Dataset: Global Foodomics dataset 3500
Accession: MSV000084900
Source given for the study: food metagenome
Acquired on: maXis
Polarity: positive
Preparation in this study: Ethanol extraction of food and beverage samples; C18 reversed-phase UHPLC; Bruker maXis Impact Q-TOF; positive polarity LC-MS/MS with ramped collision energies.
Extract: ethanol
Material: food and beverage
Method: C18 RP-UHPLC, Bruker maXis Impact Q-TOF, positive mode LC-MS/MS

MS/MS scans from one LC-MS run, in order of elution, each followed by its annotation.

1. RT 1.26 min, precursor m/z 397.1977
Peak: 145.0282, Intensity: 367 (C9H5O2+); Peak: 150.0915, Intensity: 130; Peak: 167.1174, Intensity: 82; Peak: 177.0546, Intensity: 1000 (C10H9O3+); Peak: 178.0578, Intensity: 94; Peak: 343.1652, Intensity: 86
Annotation: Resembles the [M+H]+ spectrum of Feruloylputrescine (COc1cc(C=CC(=O)NCCCCN)ccc1O, m/z 265.1547); the precursor differs by +C5H8O4. 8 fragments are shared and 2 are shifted. Ion C19H29N2O7+, neutral C19H28N2O7. The link is tentative.

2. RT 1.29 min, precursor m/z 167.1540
Peak: 70.0657, Intensity: 36 (C4H8N+ loss of C6H11N); Peak: 84.9605, Intensity: 34; Peak: 98.0948, Intensity: 71; Peak: 109.0765, Intensity: 101 (C6H9N2+ loss of C4H10); Peak: 110.0834, Intensity: 96; Peak: 111.0901, Intensity: 50; Peak: 122.0939, Intensity: 65; Peak: 123.0928, Intensity: 162; Peak: 124.0999, Intensity: 75; Peak: 126.1271, Intensity: 85 (C8H16N+ loss of C2H3N); Peak: 137.1079, Intensity: 209 (C8H13N2+ loss of C2H6); Peak: 138.1145, Intensity: 343; Peak: 139.1222, Intensity: 437 (C8H15N2+ loss of C2H4); Peak: 140.1261, Intensity: 34; Peak: 152.1302, Intensity: 56; Peak: 167.1540, Intensity: 1000 (precursor)
Annotation: The ion is C10H19N2+.

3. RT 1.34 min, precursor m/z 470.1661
Peak: 130.0651, Intensity: 1000 (C9H8N+); Peak: 131.0676, Intensity: 100; Peak: 144.0803, Intensity: 143 (C10H10N+); Peak: 172.0756, Intensity: 521 (C11H10NO+); Peak: 173.0789, Intensity: 67; Peak: 176.0695, Intensity: 59; Peak: 226.0856, Intensity: 85 (C14H12NO2+); Peak: 244.0965, Intensity: 66 (C14H14NO3+); Peak: 262.1070, Intensity: 51 (C14H16NO4+)
Annotation: Ion C21H28NO11+, likely [M+H]+ of C21H27NO11; structure open.
Chance of each structure for C21H27NO11 [M+H]+: O=C(Cc1cn(C2OC(CO)C(O)C2O)c2ccccc12)OCC1OC(O)C(O)C(O)C1O (in silico): 0.09; O=C(O)Cc1cn(C2OCC(O)C(O)C2OC2OC(CO)C(O)C(O)C2O)c2ccccc12: 0.04; O=C(Cc1cn(C2OC(CO)C(O)C2O)c2ccccc12)OC1OC(CO)C(O)C(O)C1O (in silico): 0.03; other: 0.84

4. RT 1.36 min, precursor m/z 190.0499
Peak: 89.0390, Intensity: 41 (C7H5+ loss of C3H3NO3); Peak: 116.0491, Intensity: 191 (C8H6N+ loss of C2H2O3); Peak: 144.0444, Intensity: 179 (C9H6NO+ loss of CH2O2); Peak: 162.0552, Intensity: 1000 (C9H8NO2+ loss of CO); Peak: 163.0588, Intensity: 55
Annotation: [M+H]+ of Kynurenic acid (C10H7NO3); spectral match. O=C(O)c1cc(=O)c2ccccc2[nH]1 The spectrum does not separate it from 1-oxo-1,2-dihydroisoquinoline-3-carboxylic acid (O=C(O)c1cc2ccccc2c(=O)[nH]1). Class: Organoheterocyclic compounds / Quinolines and derivatives.

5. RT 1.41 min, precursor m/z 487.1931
Peak: 130.0651, Intensity: 1000 (C9H8N+); Peak: 131.0678, Intensity: 131; Peak: 144.0809, Intensity: 86 (C10H10N+); Peak: 146.0590, Intensity: 57; Peak: 162.0542, Intensity: 70 (C9H8NO2+); Peak: 172.0761, Intensity: 240 (C11H10NO+); Peak: 176.0698, Intensity: 120 (C10H10NO2+); Peak: 282.0281, Intensity: 54; Peak: 380.1375, Intensity: 54; Peak: 394.0882, Intensity: 60
Annotation: Ion C21H31N2O11+, likely [M+NH4]+ of C21H27NO11; structure open.

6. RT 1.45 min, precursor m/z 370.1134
Peak: 162.0549, Intensity: 1000 (C9H8NO2+); Peak: 163.0578, Intensity: 111; Peak: 190.0494, Intensity: 102 (C10H8NO3+ loss of C6H12O6); Peak: 204.0657, Intensity: 53 (C11H10NO3+ loss of C5H10O6); Peak: 208.0600, Intensity: 53 (C10H10NO4+ loss of C6H10O5)
Annotation: Ion C16H20NO9+, likely [M+H]+ of C16H19NO9; structure open.

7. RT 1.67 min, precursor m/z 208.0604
Peak: 116.0496, Intensity: 130 (C8H6N+ loss of C2H4O4); Peak: 134.0601, Intensity: 172 (C8H8NO+ loss of C2H2O3); Peak: 144.0446, Intensity: 290 (C9H6NO+ loss of CH2O2 + H2O); Peak: 148.0391, Intensity: 102 (C8H6NO2+ loss of C2H4O2); Peak: 162.0550, Intensity: 1000 (C9H8NO2+ loss of CH2O2); Peak: 163.0584, Intensity: 78
Annotation: Ion C10H10NO4+, likely [M+H]+ of C10H9NO4; structure open. Likely class: Indoles and derivatives.
Chance of each structure for C10H9NO4 [M+H]+: 2-(7-hydroxy-2-oxo-1,3-dihydroindol-3-yl)acetic acid, O=C(O)CC1C(=O)Nc2c(O)cccc21: 0.14; 2-(6-hydroxy-2-oxo-1,3-dihydroindol-3-yl)acetic acid, O=C(O)CC1C(=O)Nc2cc(O)ccc21: 0.05; 2-(5-hydroxy-2-oxo-1,3-dihydroindol-3-yl)acetic acid, O=C(O)CC1C(=O)Nc2ccc(O)cc21 (in silico): 0.03; other: 0.78

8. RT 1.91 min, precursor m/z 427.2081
Peak: 130.0653, Intensity: 104 (C9H8N+); Peak: 145.0285, Intensity: 142 (C9H5O2+); Peak: 150.0910, Intensity: 46 (C9H12NO+); Peak: 167.1176, Intensity: 52 (C9H15N2O+); Peak: 177.0545, Intensity: 1000 (C10H9O3+); Peak: 178.0591, Intensity: 184; Peak: 186.0882, Intensity: 50; Peak: 208.0601, Intensity: 41 (C10H10NO4+); Peak: 215.1410, Intensity: 42; Peak: 232.1004, Intensity: 49; Peak: 265.1407, Intensity: 49 (C10H21N2O6+ loss of C10H10O2); Peak: 278.1037, Intensity: 40 (C14H16NO5+ loss of C6H15NO3); Peak: 343.1643, Intensity: 161 (C19H23N2O4+ loss of CH8O4)
Annotation: Ion C20H31N2O8+, likely [M+H]+ of C20H30N2O8; structure open. Likely class: Cinnamic acids and derivatives.
Chance of each structure for C20H30N2O8 [M+H]+: COc1cc(C=CC(=O)NCCCCNCC(=O)C(O)C(O)C(O)CO)ccc1O (in silico): 0.21; other: 0.79

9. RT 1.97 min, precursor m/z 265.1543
Peak: 117.0332, Intensity: 211 (C8H5O+ loss of C6H16N2O2); Peak: 134.0367, Intensity: 46; Peak: 145.0284, Intensity: 955 (C9H5O2+ loss of C5H16N2O); Peak: 146.0316, Intensity: 91; Peak: 149.0588, Intensity: 199 (C9H9O2+ (*C=Cc1ccc(O)c(OC)c1)); Peak: 177.0545, Intensity: 1000 (C10H9O3+ feruloyl acylium); Peak: 178.0574, Intensity: 113
Annotation: Level 2: Feruloylputrescine | C14H20N2O3 | [M+H]+ | COc1cc(C=CC(=O)NCCCCN)ccc1O

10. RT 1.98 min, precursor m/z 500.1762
Peak: 130.0652, Intensity: 1000 (C9H8N+); Peak: 131.0685, Intensity: 124; Peak: 176.0697, Intensity: 104 (C10H10NO2+); Peak: 338.1238, Intensity: 54 (C16H20NO7+ loss of C6H10O5)
Annotation: Ion C22H30NO12+, likely [M+H]+ of C22H29NO12; structure open.
Chance of each structure for C22H29NO12 [M+H]+: O=C(Cc1c[nH]c2ccccc12)OC1C(O)C(O)C(O)C(OC2OC(CO)C(O)C(O)C2O)C1O: 0.20; O=C(Cc1c[nH]c2ccccc12)OC1C(O)C(O)C(OC2OC(CO)C(O)C(O)C2O)C(O)C1O: 0.05; other: 0.75

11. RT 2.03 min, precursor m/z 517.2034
Peak: 130.0648, Intensity: 1000 (C9H8N+); Peak: 131.0689, Intensity: 108; Peak: 176.0706, Intensity: 361 (C10H10NO2+); Peak: 177.0720, Intensity: 46; Peak: 182.0329, Intensity: 118 (C7H6N2O4+•); Peak: 191.0385, Intensity: 121; Peak: 200.0447, Intensity: 95; Peak: 255.0416, Intensity: 50; Peak: 270.0688, Intensity: 67; Peak: 279.0706, Intensity: 115 (C10H15O9+); Peak: 320.1122, Intensity: 43 (C16H18NO6+ loss of C6H15NO6); Peak: 338.1248, Intensity: 100 (C16H20NO7+ loss of C6H13NO5); Peak: 347.0985, Intensity: 40 (C14H19O10+ loss of C8H14N2O2); Peak: 357.0980, Intensity: 56 (C19H17O7+ loss of C3H16N2O5); Peak: 360.1044, Intensity: 95; Peak: 381.0702, Intensity: 42; Peak: 394.0813, Intensity: 104; Peak: 399.0836, Intensity: 54; Peak: 438.1254, Intensity: 342 (C19H22N2O10+•)
Annotation: Ion C22H33N2O12+, likely [M+NH4]+ of C22H29NO12; structure open.
Chance of each structure for C22H29NO12 [M+NH4]+: O=C(Cc1c[nH]c2ccccc12)OC1C(O)C(O)C(O)C(OC2OC(CO)C(O)C(O)C2O)C1O: 0.10; O=C(Cc1c[nH]c2ccccc12)OC1C(O)C(O)C(OC2OC(CO)C(O)C(O)C2O)C(O)C1O: 0.06; other: 0.84

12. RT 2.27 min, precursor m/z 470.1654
Peak: 130.0649, Intensity: 1000 (C9H8N+); Peak: 131.0662, Intensity: 87; Peak: 144.0793, Intensity: 94; Peak: 170.0604, Intensity: 46 (C11H8NO+); Peak: 172.0753, Intensity: 424 (C11H10NO+); Peak: 173.0814, Intensity: 64; Peak: 176.0720, Intensity: 98; Peak: 208.0800, Intensity: 55; Peak: 226.0850, Intensity: 65 (C14H12NO2+); Peak: 244.0952, Intensity: 62; Peak: 262.1081, Intensity: 69 (C14H16NO4+); Peak: 394.0837, Intensity: 62
Annotation: Ion C21H28NO11+, likely [M+H]+ of C21H27NO11; structure open.
Chance of each structure for C21H27NO11 [M+H]+: O=C(Cc1cn(C2OC(CO)C(O)C2O)c2ccccc12)OCC1OC(O)C(O)C(O)C1O (in silico): 0.09; O=C(O)Cc1cn(C2OCC(O)C(O)C2OC2OC(CO)C(O)C(O)C2O)c2ccccc12: 0.04; O=C(Cc1cn(C2OC(CO)C(O)C2O)c2ccccc12)OC1OC(CO)C(O)C(O)C1O (in silico): 0.03; other: 0.84

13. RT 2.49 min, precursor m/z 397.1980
Peak: 145.0285, Intensity: 243 (C9H5O2+); Peak: 149.0579, Intensity: 57; Peak: 177.0547, Intensity: 1000 (C10H9O3+); Peak: 178.0589, Intensity: 94; Peak: 248.1264, Intensity: 63; Peak: 343.1661, Intensity: 101
Annotation: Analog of Feruloylputrescine (COc1cc(C=CC(=O)NCCCCN)ccc1O); mass difference +132.0423, +C5H8O4. (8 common, 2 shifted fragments) So [M+H]+ of C19H28N2O7. Most simply a pentose added, position undetermined. The formula is firmer than the structure.

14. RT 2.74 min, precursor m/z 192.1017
Peak: 106.0649, Intensity: 51 (C7H8N+ loss of C4H6O2); Peak: 107.0725, Intensity: 80 (C7H9N+•); Peak: 108.0808, Intensity: 113 (C7H10N+ loss of C4H4O2); Peak: 132.0811, Intensity: 27 (C9H10N+ loss of C2H4O2); Peak: 134.0597, Intensity: 186 (C8H8NO+ loss of C3H6O); Peak: 135.0452, Intensity: 42; Peak: 135.0642, Intensity: 25; Peak: 149.0836, Intensity: 271 (C9H11NO+•); Peak: 150.0915, Intensity: 488 (C9H12NO+ loss of C2H2O); Peak: 151.0912, Intensity: 36; Peak: 174.0907, Intensity: 45 (C11H12NO+ loss of H2O); Peak: 181.0735, Intensity: 53; Peak: 192.1018, Intensity: 1000 (precursor)
Annotation: The ion is C11H14NO2+. Likely class: Pyridines and derivatives.

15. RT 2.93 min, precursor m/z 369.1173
Peak: 119.0487, Intensity: 165 (C8H7O+); Peak: 120.0530, Intensity: 52; Peak: 146.0578, Intensity: 59; Peak: 147.0436, Intensity: 284 (C9H7O2+); Peak: 175.0387, Intensity: 953 (C10H7O3+ loss of C7H14O6); Peak: 176.0394, Intensity: 77; Peak: 207.0648, Intensity: 1000 (C11H11O4+ loss of C6H10O5); Peak: 208.0666, Intensity: 122
Annotation: The ion is C17H21O9+. Likely class: Cinnamic acids and derivatives.

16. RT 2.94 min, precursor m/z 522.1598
Peak: 130.0665, Intensity: 53; Peak: 140.0663, Intensity: 56; Peak: 150.0541, Intensity: 240 (C8H8NO2+); Peak: 203.0495, Intensity: 80; Peak: 248.0249, Intensity: 49 (C4H10NO11+); Peak: 342.0988, Intensity: 58; Peak: 360.1058, Intensity: 1000 (C16H19NNaO7+ loss of C6H10O5); Peak: 361.1011, Intensity: 146 (C14H19NO10+•); Peak: 362.1121, Intensity: 55; Peak: 522.1533, Intensity: 441 (precursor)
Annotation: Ion C22H29NNaO12+, likely [M+Na]+ of C22H29NO12; structure open. Likely class: Indoles and derivatives.
Chance of each structure for C22H29NO12 [M+Na]+: O=C(Cc1c[nH]c2ccccc12)OC1C(O)C(O)C(O)C(OC2OC(CO)C(O)C(O)C2O)C1O: 0.08; O=C(Cc1c[nH]c2ccccc12)OC1C(OC2(CO)OC(CO)C(O)C2O)OC(CO)C(O)C1O (in silico): 0.05; O=C(Cc1c[nH]c2ccccc12)OCC1OC(OC2(CO)OC(CO)C(O)C2O)C(O)C(O)C1O: 0.05; other: 0.82

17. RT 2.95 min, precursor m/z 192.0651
Peak: 118.0648, Intensity: 52 (C8H8N+ loss of C2H2O3); Peak: 128.0494, Intensity: 414 (C9H6N+ loss of CH2O2 + H2O); Peak: 132.0441, Intensity: 168 (C8H6NO+ loss of C2H4O2); Peak: 146.0599, Intensity: 1000 (C9H8NO+ loss of CH2O2); Peak: 147.0641, Intensity: 61
Annotation: C10H9NO3, seen as [M+H]+. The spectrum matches (2-oxo-2,3-dihydro-1H-indol-3-yl)acetic acid, O=C(O)CC1C(O)=Nc2ccccc21 (MSI level 2). Alternative with the same formula: 2-oxo-1,2,3,4-tetrahydroquinoline-4-carboxylic acid (O=C1CC(C(=O)O)c2ccccc2N1). Compound class: Indoles and derivatives.

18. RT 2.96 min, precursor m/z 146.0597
Peak: 91.0541, Intensity: 142 (C7H7+ loss of C2HNO); Peak: 101.0377, Intensity: 55 (C8H5+ loss of CH3NO); Peak: 105.0444, Intensity: 118; Peak: 117.0573, Intensity: 67; Peak: 118.0642, Intensity: 44 (C8H8N+ loss of CO); Peak: 119.0490, Intensity: 50 (C8H7O+ loss of HCN); Peak: 128.0490, Intensity: 1000 (C9H6N+ loss of H2O); Peak: 129.0455, Intensity: 374; Peak: 130.0491, Intensity: 100; Peak: 146.0592, Intensity: 442 (precursor)
Annotation: The ion is C9H8NO+. Likely class: Isoquinolines and derivatives. May be an in-source fragment. Co-elutes with 17, which gives this ion as a fragment: possibly formed in the source.

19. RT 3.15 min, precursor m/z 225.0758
Peak: 89.0386, Intensity: 45 (C7H5+ loss of C4H8O5); Peak: 91.0540, Intensity: 313 (C7H7+ benzyl/tropylium); Peak: 104.0261, Intensity: 50; Peak: 107.0489, Intensity: 46 (C7H7O+ loss of C4H6O4); Peak: 118.0409, Intensity: 304 (C8H6O+•); Peak: 119.0491, Intensity: 745 (C8H7O+ loss of C3H6O4); Peak: 120.0526, Intensity: 79; Peak: 121.0294, Intensity: 119 (C7H5O2+ loss of C4H8O3); Peak: 129.0339, Intensity: 72 (C9H5O+ loss of C2H8O4); Peak: 132.0206, Intensity: 236; Peak: 133.0286, Intensity: 109; Peak: 134.0366, Intensity: 107 (C8H6O2+•); Peak: 135.0427, Intensity: 109; Peak: 136.0512, Intensity: 77; Peak: 146.0342, Intensity: 95; Peak: 147.0441, Intensity: 1000 (C9H7O2+ coumaroyl acylium); Peak: 148.0459, Intensity: 77; Peak: 149.0233, Intensity: 576 (C8H5O3+ loss of C3H8O2); Peak: 157.0400, Intensity: 155; Peak: 163.0394, Intensity: 82 (C9H7O3+ caffeoyl acylium); Peak: 164.0464, Intensity: 240 (C9H8O3+•); Peak: 174.0306, Intensity: 69; Peak: 175.0396, Intensity: 457 (C10H7O3+ loss of CH6O2); Peak: 177.0184, Intensity: 158 (C9H5O4+ loss of C2H8O); Peak: 179.0714, Intensity: 249; Peak: 192.0410, Intensity: 482 (C10H8O4+•); Peak: 193.0427, Intensity: 55; Peak: 207.0645, Intensity: 181 (C11H11O4+ loss of H2O)
Annotation: [M+H]+ of Sinapic acid (C11H12O5); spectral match. COc1cc(C=CC(=O)O)cc(OC)c1O. Belongs to Phenylpropanoids and polyketides > Cinnamic acids and derivatives.

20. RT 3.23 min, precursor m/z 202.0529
Peak: 85.0109, Intensity: 83 (C4H5S+ loss of C4H7NO3); Peak: 111.0106, Intensity: 74 (C2H7O3S+ loss of C6H5N); Peak: 112.0217, Intensity: 76 (C5H6NS+ loss of C3H6O3); Peak: 116.9827, Intensity: 56; Peak: 140.0147, Intensity: 89; Peak: 152.0156, Intensity: 109 (C7H6NOS+ loss of CH6O2); Peak: 157.0193, Intensity: 142 (C6H7NO2S+•); Peak: 158.0280, Intensity: 54 (C6H8NO2S+ loss of C2H4O); Peak: 170.0274, Intensity: 557 (C7H8NO2S+ loss of CH4O); Peak: 188.0378, Intensity: 1000 (C7H10NO3S+ loss of CH2); Peak: 189.0354, Intensity: 54
Annotation: Ion C8H12NO3S+, likely [M+H]+ of C8H11NO3S; structure open. Likely class: Azoles.
